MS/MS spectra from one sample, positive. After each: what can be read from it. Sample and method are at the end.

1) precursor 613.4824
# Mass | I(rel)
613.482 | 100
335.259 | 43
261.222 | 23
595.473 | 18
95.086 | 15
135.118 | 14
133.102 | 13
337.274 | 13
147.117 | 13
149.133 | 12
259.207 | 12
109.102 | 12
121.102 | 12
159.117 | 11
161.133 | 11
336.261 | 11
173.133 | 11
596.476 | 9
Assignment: Ion C39H65O5+, likely [M+H]+ of C39H64O5; structure open. Likely class: Glycerolipids. (p = 0.98). RT 600 s.
Peak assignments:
  95.086 = C7H11+
  109.102 = C8H13+
  121.102 = C9H13+
  133.102 = C10H13+
  135.118 = C10H15+
  147.117 = C11H15+
  149.133 = C11H17+
  159.117 = C12H15+
  161.133 = C12H17+
  173.133 = C13H17+
  259.207 = C18H27O+
  261.222 = C18H29O+
  335.259 = C21H35O3+
  337.274 = C21H37O3+
  595.473 = C39H63O4+
  613.482 = C39H65O5+ (precursor)

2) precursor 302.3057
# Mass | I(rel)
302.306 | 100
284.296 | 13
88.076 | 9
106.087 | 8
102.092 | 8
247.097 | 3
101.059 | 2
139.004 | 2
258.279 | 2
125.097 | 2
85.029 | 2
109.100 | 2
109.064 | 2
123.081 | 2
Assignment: The ion is C18H40NO2+. (p = 1.00). RT 388 s.
Peak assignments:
  125.097 = C8H13O+
  258.279 = C16H36NO+
  284.296 = C18H38NO+
  302.306 = C18H40NO2+ (precursor)

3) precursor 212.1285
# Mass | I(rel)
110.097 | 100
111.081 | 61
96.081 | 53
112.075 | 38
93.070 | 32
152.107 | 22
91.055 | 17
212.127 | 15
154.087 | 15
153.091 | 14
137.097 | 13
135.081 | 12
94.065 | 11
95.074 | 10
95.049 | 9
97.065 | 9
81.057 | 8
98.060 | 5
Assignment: The ion is C11H18NO3+. (p = 0.99). RT 788 s.
Peak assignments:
  91.055 = C7H7+
  93.070 = C7H9+
  94.065 = C6H8N+
  95.049 = C6H7O+
  96.081 = C6H10N+
  97.065 = C6H9O+
  98.060 = C5H8NO+
  110.097 = C7H12N+
  111.081 = C7H11O+
  112.075 = C6H10NO+
  135.081 = C9H11O+
  137.097 = C9H13O+
  153.091 = C9H13O2+
  154.087 = C8H12NO2+
  212.127 = C11H18NO3+ (precursor)

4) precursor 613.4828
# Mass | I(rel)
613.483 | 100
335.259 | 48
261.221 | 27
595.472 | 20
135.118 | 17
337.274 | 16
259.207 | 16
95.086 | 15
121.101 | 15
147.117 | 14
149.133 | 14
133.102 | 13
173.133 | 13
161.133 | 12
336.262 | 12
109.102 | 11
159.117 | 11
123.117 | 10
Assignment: Ion C39H65O5+, likely [M+H]+ of C39H64O5; structure open. Likely class: Glycerolipids. (p = 0.96). RT 569 s.
Peak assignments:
  95.086 = C7H11+
  109.102 = C8H13+
  121.101 = C9H13+
  123.117 = C9H15+
  133.102 = C10H13+
  135.118 = C10H15+
  147.117 = C11H15+
  149.133 = C11H17+
  159.117 = C12H15+
  161.133 = C12H17+
  173.133 = C13H17+
  259.207 = C18H27O+
  261.221 = C18H29O+
  335.259 = C21H35O3+
  337.274 = C21H37O3+
  595.472 = C39H63O4+
  613.483 = C39H65O5+ (precursor)

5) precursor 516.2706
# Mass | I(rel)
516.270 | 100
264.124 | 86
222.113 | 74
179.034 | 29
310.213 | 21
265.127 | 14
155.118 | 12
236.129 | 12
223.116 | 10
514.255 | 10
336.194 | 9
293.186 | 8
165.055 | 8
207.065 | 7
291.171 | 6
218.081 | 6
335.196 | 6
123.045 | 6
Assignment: Ion C27H38N3O7+, likely [M+H]+ of C27H37N3O7; structure open. (p = 0.94). RT 216 s.
Peak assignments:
  155.118 = C8H15N2O+
  165.055 = C9H9O3+
  179.034 = C9H7O4+
  207.065 = C11H11O4+
  218.081 = C12H12NO3+
  222.113 = C12H16NO3+
  236.129 = C13H18NO3+
  264.124 = C14H18NO4+
  291.171 = C16H23N2O3+
  293.186 = C16H25N2O3+
  310.213 = C16H28N3O3+
  335.196 = C18H27N2O4+
  336.194 = C17H26N3O4+
  516.270 = C27H38N3O7+ (precursor)
Candidates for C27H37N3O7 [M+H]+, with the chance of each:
  COc1cc(C=CC(=O)NCCCCNCCCNC(=O)CCc2ccc(O)c(O)c2)cc(OC)c1O (in silico): 0.09
  COc1cc(C=CC(=O)NCCCNCCCCNC(=O)CCc2ccc(O)c(O)c2)cc(OC)c1O (in silico): 0.08
  not listed: 0.83

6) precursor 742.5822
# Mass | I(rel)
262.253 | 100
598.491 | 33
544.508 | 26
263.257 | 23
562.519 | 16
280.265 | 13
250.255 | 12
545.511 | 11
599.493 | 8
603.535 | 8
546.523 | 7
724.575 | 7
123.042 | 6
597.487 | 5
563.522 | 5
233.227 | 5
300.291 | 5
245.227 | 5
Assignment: Ion C42H80NO9+, likely [M+H]+ of C42H79NO9; structure open. Likely class: Sphingolipids. (p = 0.96). RT 625 s.
Peak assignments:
  233.227 = C17H29+
  245.227 = C18H29+
  250.255 = C17H32N+
  262.253 = C18H32N+
  280.265 = C18H34NO+
  300.291 = C18H38NO2+
  562.519 = C36H68NO3+
  597.487 = C39H65O4+
  603.535 = C39H71O4+
  724.575 = C42H78NO8+

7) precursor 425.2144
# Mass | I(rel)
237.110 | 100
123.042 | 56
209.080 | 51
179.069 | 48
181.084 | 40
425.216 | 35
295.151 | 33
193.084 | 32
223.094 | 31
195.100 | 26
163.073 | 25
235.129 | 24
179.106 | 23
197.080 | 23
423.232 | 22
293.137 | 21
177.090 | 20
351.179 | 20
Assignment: Ion C20H34NaO8+, likely [M+Na]+ of C20H34O8; structure open. (p = 0.90). RT 740 s.
Peak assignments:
  163.073 = C8H12NaO2+
  177.090 = C9H14NaO2+
  179.069 = C8H12NaO3+
  179.106 = C9H16NaO2+
  181.084 = C8H14NaO3+
  193.084 = C9H14NaO3+
  195.100 = C9H16NaO3+
  197.080 = C8H14NaO4+
  223.094 = C10H16NaO4+
  293.137 = C14H22NaO5+
  295.151 = C14H24NaO5+
  351.179 = C17H28NaO6+
  425.216 = C20H34NaO8+ (precursor)

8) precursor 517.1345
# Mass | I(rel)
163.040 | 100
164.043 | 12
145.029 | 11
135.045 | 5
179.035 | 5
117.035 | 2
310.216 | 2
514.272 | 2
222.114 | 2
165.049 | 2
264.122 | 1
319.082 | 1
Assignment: [M+H]+ of C25H24O12: Isochlorogenic acid A, O=C(C=Cc1ccc(O)c(O)c1)OC1CC(O)(C(=O)O)CC(OC(=O)C=Cc2ccc(O)c(O)c2)C1O, or an isomer much like it. (p = 0.93). RT 236 s.
Peak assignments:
  135.045 = C8H7O2+
  145.029 = C9H5O2+
  163.040 = C9H7O3+
  179.035 = C9H7O4+
Candidates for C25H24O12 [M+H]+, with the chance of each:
  Isochlorogenic acid A, O=C(C=Cc1ccc(O)c(O)c1)OC1CC(O)(C(=O)O)CC(OC(=O)C=Cc2ccc(O)c(O)c2)C1O: 0.41
  3,4-di-O-caffeoylquinic acid, O=C(C=Cc1ccc(O)c(O)c1)OC1CC(O)(C(=O)O)CC(O)C1OC(=O)C=Cc1ccc(O)c(O)c1: 0.17
  Cynarin, O=C(C=Cc1ccc(O)c(O)c1)OC1CC(OC(=O)C=Cc2ccc(O)c(O)c2)(C(=O)O)CC(O)C1O: 0.13
  1,4-Dicaffeoylquinic acid, O=C(C=Cc1ccc(O)c(O)c1)OC1C(O)CC(OC(=O)C=Cc2ccc(O)c(O)c2)(C(=O)O)CC1O: 0.06
  not listed: 0.23

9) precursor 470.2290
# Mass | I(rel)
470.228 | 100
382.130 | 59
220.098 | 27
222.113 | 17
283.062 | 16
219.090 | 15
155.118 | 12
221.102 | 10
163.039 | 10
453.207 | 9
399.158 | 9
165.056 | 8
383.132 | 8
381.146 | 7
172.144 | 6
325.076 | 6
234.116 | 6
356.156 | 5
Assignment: Ion C25H32N3O6+, likely [M+H]+ of C25H31N3O6; structure open. (p = 0.94). RT 190 s.
Peak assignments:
  155.118 = C8H15N2O+
  163.039 = C9H7O3+
  165.056 = C9H9O3+
  172.144 = C8H18N3O+
  219.090 = C12H13NO3+•
  220.098 = C12H14NO3+
  222.113 = C12H16NO3+
  234.116 = C16H14N2+•
  283.062 = C16H11O5+
  381.146 = C21H21N2O5+
  382.130 = C21H20NO6+
  399.158 = C21H23N2O6+
  453.207 = C25H29N2O6+
  470.228 = C25H32N3O6+ (precursor)

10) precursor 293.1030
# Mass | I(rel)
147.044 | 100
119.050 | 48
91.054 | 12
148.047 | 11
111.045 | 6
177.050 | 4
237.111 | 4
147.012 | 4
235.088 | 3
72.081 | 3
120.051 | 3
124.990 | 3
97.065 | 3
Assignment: The ion is C15H17O6+. Likely class: Cinnamic acids and derivatives. (p = 0.99). RT 207 s.
Peak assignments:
  91.054 = C7H7+
  111.045 = C6H7O2+
  119.050 = C8H7O+
  147.044 = C9H7O2+

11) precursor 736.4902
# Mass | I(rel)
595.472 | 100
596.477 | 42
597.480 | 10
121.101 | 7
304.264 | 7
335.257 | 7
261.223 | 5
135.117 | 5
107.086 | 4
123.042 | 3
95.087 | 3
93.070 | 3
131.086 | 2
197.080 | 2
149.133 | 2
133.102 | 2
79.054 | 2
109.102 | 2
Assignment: [M+H]+ of PE 36:6, C41H70NO8P (rule-based lipid annotation). Only the total of carbons and double bonds is known. RT 579 s.
Peak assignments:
  107.086 = C8H11+
  121.101 = C9H13+
  135.117 = C10H15+
  261.223 = C18H29O+
  304.264 = C20H34NO+
  335.257 = C21H35O3+

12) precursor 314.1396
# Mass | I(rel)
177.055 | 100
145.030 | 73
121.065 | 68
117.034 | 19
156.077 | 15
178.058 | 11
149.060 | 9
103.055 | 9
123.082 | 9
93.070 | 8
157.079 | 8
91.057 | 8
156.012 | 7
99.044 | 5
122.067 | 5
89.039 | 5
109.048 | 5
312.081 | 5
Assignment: Putatively feruloyltyramine (C18H19NO4, [M+H]+): N(CCc1ccc(O)cc1)C(=O)C=Cc1ccc(O)c(OC)c1 A positional isomer or stereoisomer could give the same spectrum. (Benzenoids > Phenols). RT 267 s.
Peak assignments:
  89.039 = C7H5+
  93.070 = C7H9+
  103.055 = C8H7+
  117.034 = C8H5O+
  121.065 = C8H9O+ (piece *CCc1ccc(O)cc1)
  145.030 = C9H5O2+
  149.060 = C9H9O2+ (piece *C=Cc1ccc(O)c(OC)c1)
  177.055 = C10H9O3+ feruloyl acylium

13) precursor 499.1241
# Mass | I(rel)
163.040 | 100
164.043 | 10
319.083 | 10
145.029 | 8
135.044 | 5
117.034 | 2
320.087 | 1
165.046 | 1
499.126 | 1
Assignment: Putatively Isochlorogenic acid A (C25H24O12, [M+H-H2O]+): O=C(C=Cc1ccc(O)c(O)c1)OC1CC(O)(C(=O)O)CC(OC(=O)C=Cc2ccc(O)c(O)c2)C1O Could also be Cynarin (O=C(C=Cc1ccc(O)c(O)c1)OC1CC(OC(=O)C=Cc2ccc(O)c(O)c2)(C(=O)O)CC(O)C1O). (Organooxygen compounds). RT 239 s.
Peak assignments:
  117.034 = C8H5O+
  135.044 = C8H7O2+
  145.029 = C9H5O2+
  163.040 = C9H7O3+
  319.083 = C16H15O7+
  499.126 = C25H23O11+ (precursor)

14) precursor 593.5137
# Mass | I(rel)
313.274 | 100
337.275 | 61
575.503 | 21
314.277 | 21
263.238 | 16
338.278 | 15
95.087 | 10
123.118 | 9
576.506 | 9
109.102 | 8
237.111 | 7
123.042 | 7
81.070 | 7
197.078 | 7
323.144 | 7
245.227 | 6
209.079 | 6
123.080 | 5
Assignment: Ion C37H69O5+, likely [M+H]+ of C37H68O5; structure open. (p = 0.96). RT 628 s.
Peak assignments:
  81.070 = C6H9+
  95.087 = C7H11+
  109.102 = C8H13+
  123.080 = C8H11O+
  123.118 = C9H15+
  245.227 = C18H29+
  263.238 = C18H31O+
  313.274 = C19H37O3+
  337.275 = C21H37O3+
  575.503 = C37H67O4+

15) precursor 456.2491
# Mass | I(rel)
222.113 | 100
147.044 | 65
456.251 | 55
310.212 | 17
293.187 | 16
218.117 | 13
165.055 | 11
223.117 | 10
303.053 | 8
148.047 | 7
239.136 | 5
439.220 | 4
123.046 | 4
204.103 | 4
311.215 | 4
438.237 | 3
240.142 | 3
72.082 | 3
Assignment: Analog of Dicoumaroyl Spermidine (O=C(C=Cc1ccc(O)cc1)NCCCCNCCCNC(=O)C=Cc1ccc(O)cc1); mass difference +18.0106, +H2O. Ion formula C25H34N3O5+. The formula is firmer than the structure. RT 215 s.
Peak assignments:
  147.044 = C9H7O2+
  165.055 = C9H9O3+
  204.103 = C12H14NO2+
  222.113 = C12H16NO3+
  293.187 = C16H25N2O3+
  310.212 = C16H28N3O3+
  456.251 = C25H34N3O5+ (precursor)

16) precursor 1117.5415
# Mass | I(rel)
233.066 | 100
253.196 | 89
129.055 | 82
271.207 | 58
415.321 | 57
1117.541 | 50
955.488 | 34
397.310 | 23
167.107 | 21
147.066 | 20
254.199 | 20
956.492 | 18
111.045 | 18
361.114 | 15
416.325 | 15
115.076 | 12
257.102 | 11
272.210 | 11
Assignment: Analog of Pseudoprotodioscin (CC1=C(CCC(C)COC2OC(CO)C(O)C(O)C2O)OC2CC3C4CC=C5CC(OC6OC(CO)C(OC7OC(C)C(O)C(O)C7O)C(O)C6OC6OC(C)C(O)C(O)C6O)CCC5(C)C4CCC3(C)C12); mass difference +86.0004, +C3H2O3. Ion C54H85O24+, neutral C54H84O24. The formula is firmer than the structure. RT 286 s.
Peak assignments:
  111.045 = C6H7O2+
  129.055 = C6H9O3+
  147.066 = C6H11O4+
  167.107 = C10H15O2+
  233.066 = C9H13O7+
  253.196 = C19H25+
  257.102 = C12H17O6+
  271.207 = C19H27O+
  361.114 = C15H21O10+
  397.310 = C27H41O2+
  415.321 = C27H43O3+
  1117.541 = C54H85O24+ (precursor)

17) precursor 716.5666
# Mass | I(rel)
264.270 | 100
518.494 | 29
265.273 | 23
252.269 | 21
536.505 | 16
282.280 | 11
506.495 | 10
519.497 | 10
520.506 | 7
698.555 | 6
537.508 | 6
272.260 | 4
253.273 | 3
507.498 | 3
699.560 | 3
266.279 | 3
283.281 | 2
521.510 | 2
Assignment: Ion C40H78NO9+, likely [M+H]+ of C40H77NO9; structure open. Likely class: Sphingolipids. (p = 1.00). RT 608 s.
Peak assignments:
  252.269 = C17H34N+
  264.270 = C18H34N+
  272.260 = C16H34NO2+
  282.280 = C18H36NO+
  506.495 = C33H64NO2+
  518.494 = C34H64NO2+
  536.505 = C34H66NO3+
  698.555 = C40H76NO8+

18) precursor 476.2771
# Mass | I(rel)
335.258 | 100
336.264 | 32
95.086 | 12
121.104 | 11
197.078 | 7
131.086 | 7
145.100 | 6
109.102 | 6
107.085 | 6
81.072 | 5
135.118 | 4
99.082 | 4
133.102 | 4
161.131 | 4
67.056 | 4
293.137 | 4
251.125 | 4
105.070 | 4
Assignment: Lipid: LPE 18:3 (C23H42NO7P, [M+H]+). RT 381 s.
Peak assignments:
  95.086 = C7H11+
  99.082 = C6H11O+
  107.085 = C8H11+
  109.102 = C8H13+
  131.086 = C10H11+
  133.102 = C10H13+
  135.118 = C10H15+
  335.258 = C21H35O3+

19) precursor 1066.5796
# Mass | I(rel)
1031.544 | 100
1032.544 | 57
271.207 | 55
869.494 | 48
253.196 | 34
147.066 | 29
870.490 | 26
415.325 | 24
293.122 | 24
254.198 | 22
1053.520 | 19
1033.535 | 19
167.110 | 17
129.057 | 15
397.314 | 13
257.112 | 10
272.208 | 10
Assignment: The ion is C51H88NO22+. Likely class: Steroids and steroid derivatives. (p = 1.00). RT 281 s.
Peak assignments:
  147.066 = C6H11O4+
  253.196 = C19H25+
  271.207 = C19H27O+
  293.122 = C22H15N+•
  397.314 = C27H41O2+
  1031.544 = C51H83O21+
  1032.544 = C50H82NO21+

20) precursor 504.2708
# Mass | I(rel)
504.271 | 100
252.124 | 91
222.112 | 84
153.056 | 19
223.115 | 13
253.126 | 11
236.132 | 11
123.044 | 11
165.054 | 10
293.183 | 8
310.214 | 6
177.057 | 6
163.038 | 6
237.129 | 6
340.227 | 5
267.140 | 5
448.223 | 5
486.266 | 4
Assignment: Ion C26H38N3O7+, likely [M+H]+ of C26H37N3O7; structure open. Likely class: Phenols. (p = 0.96). RT 207 s.
Peak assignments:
  153.056 = C8H9O3+
  177.057 = C10H9O3+
  222.112 = C12H16NO3+
  236.132 = C16H16N2+•
  237.129 = C17H17O+
  252.124 = C13H18NO4+
  267.140 = C18H19O2+
  310.214 = C16H28N3O3+
  504.271 = C26H38N3O7+ (precursor)
Candidates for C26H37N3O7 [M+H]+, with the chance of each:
  COc1cc(CCC(=O)NCCCCNCCCNC(=O)CCc2ccc(O)c(O)c2)cc(O)c1O (in silico): 0.07
  COc1c(O)ccc(CCC(=O)NCCCCNCCCNC(=O)CCc2ccc(O)c(O)c2)c1O (in silico): 0.03
  COc1cc(O)c(CCC(=O)NCCCCNCCCNC(=O)CCc2ccc(O)c(O)c2)cc1O (in silico): 0.03
  not listed: 0.87

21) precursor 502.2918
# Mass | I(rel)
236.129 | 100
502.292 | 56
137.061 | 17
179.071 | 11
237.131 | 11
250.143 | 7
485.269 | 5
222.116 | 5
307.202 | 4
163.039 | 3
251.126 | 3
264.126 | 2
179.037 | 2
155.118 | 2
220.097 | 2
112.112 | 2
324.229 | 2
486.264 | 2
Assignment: Ion C27H40N3O6+, likely [M+H]+ of C27H39N3O6; structure open. Likely class: Phenols. (p = 0.95). RT 227 s.
Peak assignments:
  179.071 = C10H11O3+
  236.129 = C13H18NO3+
  307.202 = C17H27N2O3+
  485.269 = C27H37N2O6+
  502.292 = C27H40N3O6+ (precursor)
Candidates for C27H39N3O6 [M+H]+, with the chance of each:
  COc1cc(CCC(=O)NCCCCNCCCNC(=O)CCc2ccc(O)c(OC)c2)ccc1O (in silico): 0.16
  COc1ccc(CCC(=O)NCCCCNCCCNC(=O)CCc2ccc(OC)c(O)c2)cc1O (in silico): 0.03
  not listed: 0.81

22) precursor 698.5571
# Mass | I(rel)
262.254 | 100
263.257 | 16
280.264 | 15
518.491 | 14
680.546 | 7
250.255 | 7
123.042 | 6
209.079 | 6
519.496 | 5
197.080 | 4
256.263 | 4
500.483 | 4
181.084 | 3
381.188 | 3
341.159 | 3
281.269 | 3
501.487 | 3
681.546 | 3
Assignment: Ion C40H76NO8+, likely [M+H]+ of C40H75NO8; structure open. Likely class: Sphingolipids. (p = 0.96). RT 604 s.
Peak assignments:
  250.255 = C17H32N+
  262.254 = C18H32N+
  280.264 = C18H34NO+
  680.546 = C40H74NO7+

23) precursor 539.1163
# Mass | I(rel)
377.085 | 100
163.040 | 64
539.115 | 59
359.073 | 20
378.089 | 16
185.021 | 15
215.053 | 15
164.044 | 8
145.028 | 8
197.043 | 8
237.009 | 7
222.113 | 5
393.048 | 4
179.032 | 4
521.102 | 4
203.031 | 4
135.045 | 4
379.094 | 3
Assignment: The ion is C25H24NaO12+. (p = 1.00). RT 240 s.
Peak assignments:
  145.028 = C9H5O2+
  163.040 = C9H7O3+
  179.032 = C7H8NaO4+
  185.021 = C9H6NaO3+
  197.043 = C7H10NaO5+
  215.053 = C7H12NaO6+
  237.009 = C3H9O12+
  359.073 = C16H16NaO8+
  377.085 = C16H18NaO9+
  393.048 = C17H13O11+
  539.115 = C25H24NaO12+ (precursor)

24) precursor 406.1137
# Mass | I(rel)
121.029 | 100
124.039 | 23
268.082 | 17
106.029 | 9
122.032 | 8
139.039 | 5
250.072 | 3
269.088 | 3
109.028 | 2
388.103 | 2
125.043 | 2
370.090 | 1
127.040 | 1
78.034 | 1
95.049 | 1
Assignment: Ion C19H20NO9+, likely [M+H]+ of C19H19NO9; structure open. (p = 0.98). RT 206 s.
Peak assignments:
  106.029 = C6H4NO+
  121.029 = C7H5O2+
  124.039 = C6H6NO2+
  139.039 = C7H7O3+
  268.082 = C12H14NO6+
Candidates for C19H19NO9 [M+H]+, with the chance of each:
  O=C(OCC1OC(OC(=O)c2ccc(O)cc2)C(O)C(O)C1O)c1cccnc1 (in silico): 0.16
  O=C(OCC1OC(OC(=O)c2cccnc2)C(O)C(O)C1O)c1ccc(O)cc1 (in silico): 0.03
  not listed: 0.81

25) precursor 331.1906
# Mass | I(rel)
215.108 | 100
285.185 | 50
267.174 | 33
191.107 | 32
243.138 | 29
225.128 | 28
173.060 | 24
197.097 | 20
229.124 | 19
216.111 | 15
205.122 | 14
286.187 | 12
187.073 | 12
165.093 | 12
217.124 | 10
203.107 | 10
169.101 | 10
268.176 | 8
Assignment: [M+H]+ of carnosol (C20H26O4); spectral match. CC(C)c1cc2c(c(O)c1O)C13CCCC(C)(C)C1CC2OC3=O. (Lipids and lipid-like molecules > Prenol lipids). RT 396 s.
Peak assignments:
  169.101 = C13H13+
  173.060 = C11H9O2+
  191.107 = C12H15O2+
  197.097 = C14H13O+
  203.107 = C13H15O2+
  205.122 = C13H17O2+
  215.108 = C14H15O2+
  217.124 = C14H17O2+
  225.128 = C16H17O+
  229.124 = C15H17O2+
  243.138 = C16H19O2+
  267.174 = C19H23O+
  285.185 = C19H25O2+

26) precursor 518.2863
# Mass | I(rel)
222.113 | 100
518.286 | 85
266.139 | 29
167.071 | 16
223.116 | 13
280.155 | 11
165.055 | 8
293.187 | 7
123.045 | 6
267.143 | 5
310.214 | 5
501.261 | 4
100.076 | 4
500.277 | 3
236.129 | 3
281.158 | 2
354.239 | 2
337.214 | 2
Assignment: Ion C27H40N3O7+, likely [M+H]+ of C27H39N3O7; structure open. Likely class: Phenols. (p = 0.94). RT 223 s.
Peak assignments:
  165.055 = C9H9O3+
  167.071 = C9H11O3+
  222.113 = C12H16NO3+
  266.139 = C14H20NO4+
  280.155 = C15H22NO4+
  293.187 = C16H25N2O3+
  310.214 = C16H28N3O3+
  518.286 = C27H40N3O7+ (precursor)
Candidates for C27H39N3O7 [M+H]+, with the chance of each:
  COc1cc(CCC(=O)NCCCCNCCCNC(=O)CCc2ccc(O)c(O)c2)cc(OC)c1O (in silico): 0.21
  not listed: 0.79

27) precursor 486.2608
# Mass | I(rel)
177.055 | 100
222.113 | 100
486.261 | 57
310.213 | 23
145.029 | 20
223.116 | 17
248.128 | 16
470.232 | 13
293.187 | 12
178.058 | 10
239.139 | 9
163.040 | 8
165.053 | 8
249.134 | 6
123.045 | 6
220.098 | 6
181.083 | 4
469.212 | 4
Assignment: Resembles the [M+H]+ spectrum of Caffeoyl,feruloyl-spermidine (COc1cc(C=CC(=O)NCCCCNCCCNC(=O)C=Cc2ccc(O)c(O)c2)ccc1O, m/z 484.2442); the precursor differs by +H2. That gives C26H35N3O6 ([M+H]+). Likely change: two more hydrogens (a reduced form). The link is tentative. RT 221 s.
Peak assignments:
  163.040 = C9H7O3+
  177.055 = C10H9O3+
  220.098 = C12H14NO3+
  222.113 = C12H16NO3+
  248.128 = C14H18NO3+
  293.187 = C16H25N2O3+
  310.213 = C16H28N3O3+
  486.261 = C26H36N3O6+ (precursor)

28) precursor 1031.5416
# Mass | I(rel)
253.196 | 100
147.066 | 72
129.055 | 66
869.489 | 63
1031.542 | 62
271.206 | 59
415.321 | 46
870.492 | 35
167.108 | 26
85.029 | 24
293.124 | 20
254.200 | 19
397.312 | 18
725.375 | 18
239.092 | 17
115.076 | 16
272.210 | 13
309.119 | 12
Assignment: The ion is C51H83O21+. (p = 1.00). RT 280 s.
Peak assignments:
  85.029 = C4H5O2+
  115.076 = C6H11O2+
  129.055 = C6H9O3+
  147.066 = C6H11O4+
  167.108 = C10H15O2+
  239.092 = C12H15O5+
  253.196 = C19H25+
  271.206 = C19H27O+
  293.124 = C12H21O8+
  309.119 = C12H21O9+
  397.312 = C27H41O2+
  415.321 = C27H43O3+
  725.375 = C37H57O14+
  869.489 = C45H73O16+
  1031.542 = C51H83O21+ (precursor)

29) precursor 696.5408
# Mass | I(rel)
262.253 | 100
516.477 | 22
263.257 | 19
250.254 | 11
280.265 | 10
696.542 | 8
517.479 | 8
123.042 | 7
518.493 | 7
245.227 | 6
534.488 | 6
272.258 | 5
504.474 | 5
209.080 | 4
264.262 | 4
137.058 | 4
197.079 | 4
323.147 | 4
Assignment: Ion C40H74NO8+, likely [M+H]+ of C40H73NO8; structure open. Likely class: Sphingolipids. (p = 0.96). RT 587 s.
Peak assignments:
  245.227 = C18H29+
  250.254 = C17H32N+
  262.253 = C18H32N+
  280.265 = C18H34NO+
  518.493 = C34H64NO2+
  534.488 = C34H64NO3+
  696.542 = C40H74NO8+ (precursor)

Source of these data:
Source given for the study: Homo sapiens
Mass spectrometer: maXis
This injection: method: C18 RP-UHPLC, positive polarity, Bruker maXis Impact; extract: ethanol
Title: CIAO C18-LC-MS/MS Positive Polarity
